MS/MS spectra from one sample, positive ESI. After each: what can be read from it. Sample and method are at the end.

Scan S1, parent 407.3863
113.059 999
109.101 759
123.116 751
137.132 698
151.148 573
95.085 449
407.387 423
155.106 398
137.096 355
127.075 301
Ion formula C27H51O2+; adduct and structure open. Retention time: 47.0 min.
Peaks:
- 407.387 = C27H51O2+ precursor
- 155.106 = C9H15O2+
- 151.148 = C11H19+
- 137.132 = C10H17+
- 137.096 = C9H13O+
- 127.075 = C7H11O2+
- 123.116 = C9H15+
- 113.059 = C6H9O2+
- 109.101 = C8H13+
- 95.085 = C7H11+

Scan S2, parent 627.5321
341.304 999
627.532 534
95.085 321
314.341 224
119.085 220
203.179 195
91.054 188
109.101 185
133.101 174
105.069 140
Ion C41H71O4+, likely [M+H-H2O]+ of C41H72O5; structure open. Retention time: 47.8 min.
Peaks:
- 627.532 = C41H71O4+ precursor
- 341.304 = C21H41O3+
- 203.179 = C15H23+
- 133.101 = C10H13+
- 119.085 = C9H11+
- 109.101 = C8H13+
- 105.069 = C8H9+
- 95.085 = C7H11+
- 91.054 = C7H7+

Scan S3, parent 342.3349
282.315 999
Ion formula C21H44NO2+; adduct and structure open. Retention time: 47.8 min.
Structure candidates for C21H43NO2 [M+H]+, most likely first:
- 3-(octadecylamino)propanoic acid, CCCCCCCCCCCCCCCCCCNCCC(=O)O 0.20
- something else 0.80
Peaks:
- 282.315 = C19H40N+ loss of C2H4O2

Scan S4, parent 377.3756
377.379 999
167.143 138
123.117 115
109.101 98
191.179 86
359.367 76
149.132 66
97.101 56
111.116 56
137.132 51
Best ion formula, uncertain: C26H49O+. Retention time: 47.9 min.
Peaks:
- 377.379 = C26H49O+ precursor
- 359.367 = C26H47+ loss of H2O
- 191.179 = C14H23+ loss of C12H26O
- 167.143 = C11H19O+
- 149.132 = C11H17+
- 137.132 = C10H17+
- 123.117 = C9H15+
- 111.116 = C8H15+
- 109.101 = C8H13+
- 97.101 = C7H13+

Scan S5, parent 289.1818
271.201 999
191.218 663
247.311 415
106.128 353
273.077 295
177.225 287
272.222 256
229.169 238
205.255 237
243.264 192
Unknown. Retention time: 48.0 min.

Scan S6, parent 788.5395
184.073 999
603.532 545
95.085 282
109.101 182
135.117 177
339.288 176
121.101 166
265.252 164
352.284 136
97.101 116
phosphatidylserine; PS 36:2; C42H78NO10P; [M+H]+. Retention time: 48.3 min.
Peaks:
- 603.532 = C39H71O4+ loss of C3H8NO6P
- 352.284 = C21H38NO3+
- 339.288 = C21H39O3+
- 265.252 = C18H33O+
- 135.117 = C10H15+
- 121.101 = C9H13+
- 109.101 = C8H13+
- 97.101 = C7H13+
- 95.085 = C7H11+

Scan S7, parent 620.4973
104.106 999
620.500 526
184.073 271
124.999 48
Lipid LPC O-26:1 (C34H70NO6P, [M+H]+); chains and positions are not fixed. Retention time: 48.7 min.
Peaks:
- 620.500 = C34H71NO6P+ precursor
- 184.073 = C5H15NO4P+
- 124.999 = C2H6O4P+
- 104.106 = C5H14NO+

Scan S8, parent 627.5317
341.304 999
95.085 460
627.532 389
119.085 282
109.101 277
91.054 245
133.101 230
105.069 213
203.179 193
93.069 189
Ion C41H71O4+, likely [M+H-H2O]+ of C41H72O5; structure open. Likely class: Glycerolipids. Retention time: 48.9 min.
Peaks:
- 627.532 = C41H71O4+ precursor
- 341.304 = C21H41O3+
- 203.179 = C15H23+
- 133.101 = C10H13+
- 119.085 = C9H11+
- 109.101 = C8H13+
- 105.069 = C8H9+
- 95.085 = C7H11+
- 93.069 = C7H9+
- 91.054 = C7H7+

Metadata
Source: Homo sapiens
Instrument: LTQ Orbitrap Velos
Material: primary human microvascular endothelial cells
Treatment: mock infection
Extract: MPLEx chloroform phase (lipids)
Method: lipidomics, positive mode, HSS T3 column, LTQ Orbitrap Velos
Time: 36 h
Dataset: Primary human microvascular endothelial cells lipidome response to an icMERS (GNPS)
